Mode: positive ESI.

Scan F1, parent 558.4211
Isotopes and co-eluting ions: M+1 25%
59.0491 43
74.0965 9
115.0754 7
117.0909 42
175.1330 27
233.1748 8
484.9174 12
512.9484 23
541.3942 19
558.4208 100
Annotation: Ion formula C27H60NO10+; adduct and structure open. Likely class: Organooxygen compounds. RT 2.1 min. CE 21.
Annotated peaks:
59.0491 C3H7O+
115.0754 C6H11O2+
117.0909 C6H13O2+
175.1330 C9H19O3+
233.1748 C12H25O4+
541.3942 C27H57O10+
558.4208 precursor

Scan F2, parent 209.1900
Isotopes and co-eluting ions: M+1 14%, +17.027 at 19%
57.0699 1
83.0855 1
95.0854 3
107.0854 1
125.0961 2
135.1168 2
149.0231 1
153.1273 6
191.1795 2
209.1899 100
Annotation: Ion formula C14H25O+; adduct and structure open. RT 2.2 min. CE 21.
Annotated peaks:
57.0699 C4H9+
83.0855 C6H11+
95.0854 C7H11+
107.0854 C8H11+
125.0961 C8H13O+
135.1168 C10H15+
153.1273 C10H17O+
191.1795 C14H23+
209.1899 precursor

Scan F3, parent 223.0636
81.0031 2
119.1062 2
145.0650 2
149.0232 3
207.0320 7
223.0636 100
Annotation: Unassigned. RT 2.7 min. CE 21.

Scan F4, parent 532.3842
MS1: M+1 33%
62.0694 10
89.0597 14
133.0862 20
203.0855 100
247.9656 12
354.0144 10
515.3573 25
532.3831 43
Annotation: Ion C28H54NO8+, likely [M+NH4]+ of C28H50O8; structure open. RT 3.6 min. CE 21.
Structure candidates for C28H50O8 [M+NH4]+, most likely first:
CC(C)(C)CC(C)(C)c1ccc(OCCOCCOCCOCCOCCOCCOCCO)cc1 0.48
something else 0.52
Annotated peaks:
203.0855 C16H11+
515.3573 C28H51O8+
532.3831 precursor

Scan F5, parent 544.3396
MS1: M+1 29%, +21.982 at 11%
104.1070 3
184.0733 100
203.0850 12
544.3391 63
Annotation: Fragments are those of a lysophosphatidylcholine. Mass fits LPC 20:4, C28H50NO7P, as [M+H]+. RT 4.3 min. CE 21.
Annotated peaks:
184.0733 C5H15NO4P+
203.0850 C16H11+
544.3391 precursor

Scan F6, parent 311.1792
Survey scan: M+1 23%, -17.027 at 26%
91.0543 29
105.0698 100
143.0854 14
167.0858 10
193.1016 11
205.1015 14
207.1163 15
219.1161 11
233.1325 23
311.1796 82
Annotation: Level 4: C24H23+. RT 4.5 min. CE 21.
Annotated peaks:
91.0543 C7H7+
105.0698 C8H9+
143.0854 C11H11+
167.0858 C13H11+
193.1016 C15H13+
205.1015 C16H13+
207.1163 C16H15+
219.1161 C17H15+
233.1325 C18H17+
311.1796 precursor

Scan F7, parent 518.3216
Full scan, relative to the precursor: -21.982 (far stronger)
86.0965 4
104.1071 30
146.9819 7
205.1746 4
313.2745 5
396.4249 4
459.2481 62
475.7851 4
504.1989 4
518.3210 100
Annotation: [M+Na]+ of LPC 16:0, C24H50NO7P; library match, given at the level the spectrum supports. The spectrum gives chain length, not branching or attachment site. (lysophosphatidylcholine). RT 4.5 min. CE 21.
Annotated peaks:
86.0965 C5H12N+
104.1071 C5H14NO+
146.9819 C2H5NaO4P+
313.2745 C19H37O3+
459.2481 C21H41NaO7P+
518.3210 precursor

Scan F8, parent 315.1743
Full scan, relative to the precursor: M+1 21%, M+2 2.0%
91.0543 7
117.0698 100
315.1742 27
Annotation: Ion formula probably C23H23O+. RT 4.5 min. CE 21.
Annotated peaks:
91.0543 C7H7+
117.0698 C9H9+
315.1742 precursor

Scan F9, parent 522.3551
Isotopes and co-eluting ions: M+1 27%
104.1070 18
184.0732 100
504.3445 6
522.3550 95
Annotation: Ion formula C26H53NO7P+; adduct and structure open. Likely class: Glycerophospholipids. RT 4.7 min. CE 21.
Annotated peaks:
104.1070 C5H14NO+
184.0732 C5H15NO4P+
504.3445 C26H51NO6P+
522.3550 precursor

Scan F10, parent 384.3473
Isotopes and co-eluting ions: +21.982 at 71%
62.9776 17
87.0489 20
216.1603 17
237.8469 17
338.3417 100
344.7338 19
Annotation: Ion formula C23H46NO3+; adduct and structure open. RT 5.0 min. CE 21.
Annotated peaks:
216.1603 C11H22NO3+
338.3417 C22H44NO+

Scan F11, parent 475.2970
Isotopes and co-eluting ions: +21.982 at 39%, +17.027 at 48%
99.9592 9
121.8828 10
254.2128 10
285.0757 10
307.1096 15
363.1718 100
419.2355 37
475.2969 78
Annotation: Ion C28H44O4P+, likely [M+H]+ of C28H43O4P; structure open. Likely class: Organic phosphoric acids and derivatives. RT 5.1 min. CE 21.
Structure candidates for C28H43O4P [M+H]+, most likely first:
bis(2,4-ditert-butylphenyl) hydrogen phosphate, CC(C)(C)c1ccc(OP(=O)(O)Oc2ccc(C(C)(C)C)cc2C(C)(C)C)c(C(C)(C)C)c1 0.34
something else 0.66
Annotated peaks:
307.1096 C16H20O4P+
363.1718 C20H28O4P+
419.2355 C24H36O4P+
475.2969 precursor

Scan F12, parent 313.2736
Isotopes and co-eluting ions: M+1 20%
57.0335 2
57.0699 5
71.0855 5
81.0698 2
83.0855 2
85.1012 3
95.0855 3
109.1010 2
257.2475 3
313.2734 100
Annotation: Ion formula C19H37O3+; adduct and structure open. Likely class: Glycerolipids. RT 5.1 min. CE 21.
Annotated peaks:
57.0335 C3H5O+
57.0699 C4H9+
71.0855 C5H11+
81.0698 C6H9+
83.0855 C6H11+
85.1012 C6H13+
95.0855 C7H11+
109.1010 C8H13+
257.2475 C16H33O2+
313.2734 precursor

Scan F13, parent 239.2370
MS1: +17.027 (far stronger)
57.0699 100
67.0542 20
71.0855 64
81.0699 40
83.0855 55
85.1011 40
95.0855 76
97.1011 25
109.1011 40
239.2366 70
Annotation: Ion formula C16H31O+; adduct and structure open. Likely class: Fatty Acyls. RT 5.2 min. CE 21.
Annotated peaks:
57.0699 C4H9+
67.0542 C5H7+
71.0855 C5H11+
81.0699 C6H9+
83.0855 C6H11+
85.1011 C6H13+
95.0855 C7H11+
97.1011 C7H13+
109.1011 C8H13+
239.2366 precursor

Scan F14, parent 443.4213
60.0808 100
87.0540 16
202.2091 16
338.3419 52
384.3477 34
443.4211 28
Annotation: Ion formula C26H55N2O3+; adduct and structure open. RT 5.2 min. CE 21.
Annotated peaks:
60.0808 C3H10N+
338.3419 C22H44NO+
384.3477 C23H46NO3+
443.4211 precursor

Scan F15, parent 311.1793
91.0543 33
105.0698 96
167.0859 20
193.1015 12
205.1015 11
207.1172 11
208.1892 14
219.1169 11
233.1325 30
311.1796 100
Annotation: Level 4: C24H23+. RT 5.4 min. CE 21.
Annotated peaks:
91.0543 C7H7+
105.0698 C8H9+
167.0859 C13H11+
193.1015 C15H13+
205.1015 C16H13+
207.1172 C16H15+
219.1169 C17H15+
233.1325 C18H17+
311.1796 precursor

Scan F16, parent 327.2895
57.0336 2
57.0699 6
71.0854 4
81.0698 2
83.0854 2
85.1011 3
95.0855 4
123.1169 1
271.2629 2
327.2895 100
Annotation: Ion formula C20H39O3+; adduct and structure open. RT 5.4 min. CE 21.
Annotated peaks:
57.0336 C3H5O+
57.0699 C4H9+
71.0854 C5H11+
81.0698 C6H9+
83.0854 C6H11+
85.1011 C6H13+
95.0855 C7H11+
123.1169 C9H15+
271.2629 C17H35O2+
327.2895 precursor

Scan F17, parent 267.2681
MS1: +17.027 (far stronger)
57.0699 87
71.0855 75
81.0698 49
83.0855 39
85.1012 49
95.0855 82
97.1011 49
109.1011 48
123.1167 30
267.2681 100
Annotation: Ion formula C18H35O+; adduct and structure open. Likely class: Fatty Acyls. May be an in-source fragment. RT 5.6 min. CE 21.
Annotated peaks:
57.0699 C4H9+
71.0855 C5H11+
81.0698 C6H9+
83.0855 C6H11+
85.1012 C6H13+
95.0855 C7H11+
97.1011 C7H13+
109.1011 C8H13+
123.1167 C9H15+
267.2681 precursor

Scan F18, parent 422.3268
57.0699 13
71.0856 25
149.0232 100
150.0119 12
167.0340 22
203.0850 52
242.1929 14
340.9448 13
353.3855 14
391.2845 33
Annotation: Ion formula C25H44NO4+; adduct and structure open. Likely class: Benzene and substituted derivatives. RT 5.7 min. CE 21.
Annotated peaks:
57.0699 C4H9+
71.0856 C5H11+
149.0232 C8H5O3+
167.0340 C8H7O4+
391.2845 C24H39O4+

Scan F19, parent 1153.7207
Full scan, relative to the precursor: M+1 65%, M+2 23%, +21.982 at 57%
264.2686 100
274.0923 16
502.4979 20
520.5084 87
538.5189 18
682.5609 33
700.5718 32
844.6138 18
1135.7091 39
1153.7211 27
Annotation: Ion C57H105N2O21+, likely [M+H]+ of C57H104N2O21; structure open. Likely class: Sphingolipids. RT 6.0 min. CE 21.
Structure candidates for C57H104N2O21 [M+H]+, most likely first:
GM3 d18:1/16:0, CCCCCCCCCCCCCC=CC(O)C(COC1OC(CO)C(OC2OC(CO)C(O)C(OC3(C(=O)O)CC(O)C(NC(C)=O)C(C(O)C(O)CO)O3)C2O)C(O)C1O)NC(=O)CCCCCCCCCCCCCCC 0.51
GM3 d20:1/14:0, CCCCCCCCCCCCCCCC=CC(O)C(COC1OC(CO)C(OC2OC(CO)C(O)C(OC3(C(=O)O)CC(O)C(NC(C)=O)C(C(O)C(O)CO)O3)C2O)C(O)C1O)NC(=O)CCCCCCCCCCCCC 0.05
CCCCCCCCCCCCCC=CC(O)C(COC1OC(CO)C(O)C(OC2OC(CO)C(O)C(OC3(C(=O)O)CC(O)C(NC(C)=O)C(C(O)C(O)CO)O3)C2O)C1O)NC(=O)CCCCCCCCCCCCCCC 0.03
something else 0.41
Annotated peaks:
264.2686 C18H34N+
274.0923 C11H16NO7+
502.4979 C34H64NO+
682.5609 C40H76NO7+
700.5718 C40H78NO8+
844.6138 C46H86NO12+
1135.7091 C57H103N2O20+
1153.7211 precursor

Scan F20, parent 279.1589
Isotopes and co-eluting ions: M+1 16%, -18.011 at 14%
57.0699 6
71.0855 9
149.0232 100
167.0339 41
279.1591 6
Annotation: Ion formula C16H23O4+; adduct and structure open. Likely class: Benzene and substituted derivatives. RT 6.0 min. CE 21.
Annotated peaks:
57.0699 C4H9+
71.0855 C5H11+
149.0232 C8H5O3+
167.0339 C8H7O4+
279.1591 precursor

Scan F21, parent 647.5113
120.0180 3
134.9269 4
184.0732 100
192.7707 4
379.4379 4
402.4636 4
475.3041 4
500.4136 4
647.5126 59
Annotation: SM 30:1;O2, C35H71N2O6P, [M+H]+; sphingomyelin by its class-specific fragments. RT 6.0 min. CE 21.
Annotated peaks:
184.0732 C5H15NO4P+
647.5126 precursor

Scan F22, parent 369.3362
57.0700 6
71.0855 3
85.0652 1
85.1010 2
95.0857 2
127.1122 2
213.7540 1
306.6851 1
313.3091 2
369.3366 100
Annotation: Ion formula C23H45O3+; adduct and structure open. RT 6.1 min. CE 21.
Annotated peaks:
57.0700 C4H9+
71.0855 C5H11+
85.0652 C5H9O+
85.1010 C6H13+
95.0857 C7H11+
127.1122 C8H15O+
313.3091 C20H41O2+
369.3366 precursor

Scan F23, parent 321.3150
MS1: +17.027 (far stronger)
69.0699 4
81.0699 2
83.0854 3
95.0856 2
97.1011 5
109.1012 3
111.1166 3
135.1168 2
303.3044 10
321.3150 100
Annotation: Ion formula C22H41O+; adduct and structure open. Likely class: Fatty Acyls. RT 6.1 min. CE 21.
Annotated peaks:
69.0699 C5H9+
81.0699 C6H9+
83.0854 C6H11+
95.0856 C7H11+
97.1011 C7H13+
109.1012 C8H13+
111.1166 C8H15+
135.1168 C10H15+
303.3044 C22H39+
321.3150 precursor

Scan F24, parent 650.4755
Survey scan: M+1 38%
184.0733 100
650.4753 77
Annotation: Lipid: PC 26:0 (C34H68NO8P, [M+H]+). RT 6.1 min. CE 21.
Annotated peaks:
184.0733 C5H15NO4P+
650.4753 precursor

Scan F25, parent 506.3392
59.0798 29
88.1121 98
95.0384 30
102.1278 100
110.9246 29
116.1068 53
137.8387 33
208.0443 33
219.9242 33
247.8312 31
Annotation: Ion formula C29H49NO4P+; adduct and structure open. Another ion of the same compound would help confirm this. RT 6.2 min. CE 21.

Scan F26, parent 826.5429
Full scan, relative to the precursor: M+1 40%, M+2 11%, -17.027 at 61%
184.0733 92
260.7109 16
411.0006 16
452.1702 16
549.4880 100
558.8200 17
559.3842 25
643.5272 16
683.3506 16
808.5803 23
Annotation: Ion formula C41H81NO13P+; adduct and structure open. Likely class: Glycerophospholipids. RT 6.2 min. CE 21.
Annotated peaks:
184.0733 C5H15NO4P+
549.4880 C35H65O4+
559.3842 C30H55O9+

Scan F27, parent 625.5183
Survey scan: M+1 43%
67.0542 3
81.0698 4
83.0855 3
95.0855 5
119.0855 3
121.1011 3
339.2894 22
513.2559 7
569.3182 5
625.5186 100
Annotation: Ion C41H69O4+, likely [M+H-H2O]+ of C41H70O5; structure open. RT 6.4 min. CE 21.
Annotated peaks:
67.0542 C5H7+
81.0698 C6H9+
83.0855 C6H11+
95.0855 C7H11+
119.0855 C9H11+
121.1011 C9H13+
339.2894 C21H39O3+
625.5186 precursor

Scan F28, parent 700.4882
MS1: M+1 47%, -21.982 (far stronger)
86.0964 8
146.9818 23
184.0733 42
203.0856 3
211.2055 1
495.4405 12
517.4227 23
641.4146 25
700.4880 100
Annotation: Ion formula C36H72NNaO8P+; adduct and structure open. RT 6.5 min. CE 21.
Annotated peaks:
86.0964 C5H12N+
146.9818 C2H5NaO4P+
203.0856 C16H11+
495.4405 C31H59O4+
517.4227 C31H58NaO4+
641.4146 C33H63NaO8P+
700.4880 precursor

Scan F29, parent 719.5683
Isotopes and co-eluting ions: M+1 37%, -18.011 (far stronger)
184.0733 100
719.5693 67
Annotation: Ion C39H80N2O7P+, likely [M+H]+ of C39H79N2O7P; structure open. RT 6.6 min. CE 21.
Annotated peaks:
184.0733 C5H15NO4P+
719.5693 precursor

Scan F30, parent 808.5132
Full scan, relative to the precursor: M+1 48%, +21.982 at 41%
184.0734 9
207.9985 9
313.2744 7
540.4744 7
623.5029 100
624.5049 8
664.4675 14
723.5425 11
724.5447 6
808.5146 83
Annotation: Lipid: PS 38:6 (C44H74NO10P, [M+H]+). RT 6.6 min. CE 21.
Annotated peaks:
313.2744 C19H37O3+
623.5029 C41H67O4+
808.5146 precursor

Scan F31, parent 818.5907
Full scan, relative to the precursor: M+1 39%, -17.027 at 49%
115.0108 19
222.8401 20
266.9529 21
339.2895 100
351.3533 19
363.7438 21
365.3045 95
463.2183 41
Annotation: Ion C44H85NO10P+, likely [M+NH4]+ of C44H81O10P; structure open. Likely class: Glycerophospholipids. RT 6.6 min. CE 21.
Annotated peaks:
266.9529 C6H4O10P+
339.2895 C21H39O3+
365.3045 C23H41O3+

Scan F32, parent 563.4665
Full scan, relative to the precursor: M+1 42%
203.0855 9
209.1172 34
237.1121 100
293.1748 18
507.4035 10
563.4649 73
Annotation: Ion C35H63O5+, likely [M+H]+ of C35H62O5; structure open. RT 6.6 min. CE 21.
Annotated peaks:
209.1172 C12H17O3+
237.1121 C13H17O4+
293.1748 C17H25O4+
507.4035 C31H55O5+
563.4649 precursor

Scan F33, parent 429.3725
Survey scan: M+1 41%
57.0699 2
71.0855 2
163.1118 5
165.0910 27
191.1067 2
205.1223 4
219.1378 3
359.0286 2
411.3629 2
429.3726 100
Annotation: Ion formula C29H49O2+; adduct and structure open. Likely class: Prenol lipids. RT 6.6 min. CE 21.
Annotated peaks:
57.0699 C4H9+
71.0855 C5H11+
163.1118 C11H15O+
165.0910 C10H13O2+
191.1067 C12H15O2+
205.1223 C13H17O2+
219.1378 C14H19O2+
411.3629 C29H47O+
429.3726 precursor

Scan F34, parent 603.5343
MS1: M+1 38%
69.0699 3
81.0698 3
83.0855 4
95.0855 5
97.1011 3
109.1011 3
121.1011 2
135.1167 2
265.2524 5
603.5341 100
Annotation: Ion formula C39H71O4+; adduct and structure open. Likely class: Glycerolipids. RT 6.7 min. CE 21.
Annotated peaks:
69.0699 C5H9+
81.0698 C6H9+
83.0855 C6H11+
95.0855 C7H11+
97.1011 C7H13+
109.1011 C8H13+
121.1011 C9H13+
135.1167 C10H15+
265.2524 C18H33O+
603.5341 precursor

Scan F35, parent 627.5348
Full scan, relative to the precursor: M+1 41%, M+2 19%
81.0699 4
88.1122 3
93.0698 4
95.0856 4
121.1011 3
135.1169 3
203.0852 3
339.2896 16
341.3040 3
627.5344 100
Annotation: Ion formula C41H71O4+; adduct and structure open. Likely class: Glycerolipids. RT 6.7 min. CE 21.
Annotated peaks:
81.0699 C6H9+
93.0698 C7H9+
95.0856 C7H11+
121.1011 C9H13+
135.1169 C10H15+
203.0852 C16H11+
339.2896 C21H39O3+
341.3040 C21H41O3+
627.5344 precursor

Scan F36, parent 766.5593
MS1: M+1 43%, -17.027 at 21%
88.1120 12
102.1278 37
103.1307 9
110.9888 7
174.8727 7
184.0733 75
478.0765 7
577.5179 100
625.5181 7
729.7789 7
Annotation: Ion formula C40H81NO10P+; adduct and structure open. Likely class: Glycerophospholipids. RT 6.7 min. CE 21.
Annotated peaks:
184.0733 C5H15NO4P+
577.5179 C37H69O4+
625.5181 C34H74O7P+

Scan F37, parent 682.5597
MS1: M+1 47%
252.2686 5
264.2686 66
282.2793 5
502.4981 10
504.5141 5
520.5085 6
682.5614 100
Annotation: Ion formula C40H76NO7+; adduct and structure open. Likely class: Sphingolipids. RT 6.8 min. CE 21.
Annotated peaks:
252.2686 C17H34N+
264.2686 C18H34N+
282.2793 C18H36NO+
502.4981 C34H64NO+
504.5141 C34H66NO+
520.5085 C34H66NO2+
682.5614 precursor

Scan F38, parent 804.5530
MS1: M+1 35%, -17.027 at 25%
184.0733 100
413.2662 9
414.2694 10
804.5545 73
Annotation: Lipid: PC 38:7 (C46H78NO8P, [M+H]+). RT 6.8 min. CE 21.
Annotated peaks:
184.0733 C5H15NO4P+
413.2662 C19H42O7P+
804.5545 precursor

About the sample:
Organism: Homo sapiens; human cytomegalovirus
Acquired on: Thermo Orbitrap Exploris 240
This injection: treatment: HCMV infection with phosphonoacetic acid; dose: 100 ug/mL; time: 72 hours post infection; material: cultured primary fibroblast cells; method: positive mode, reversed phase C18; strain: primary human foreskin fibroblasts (HFF)
Dataset: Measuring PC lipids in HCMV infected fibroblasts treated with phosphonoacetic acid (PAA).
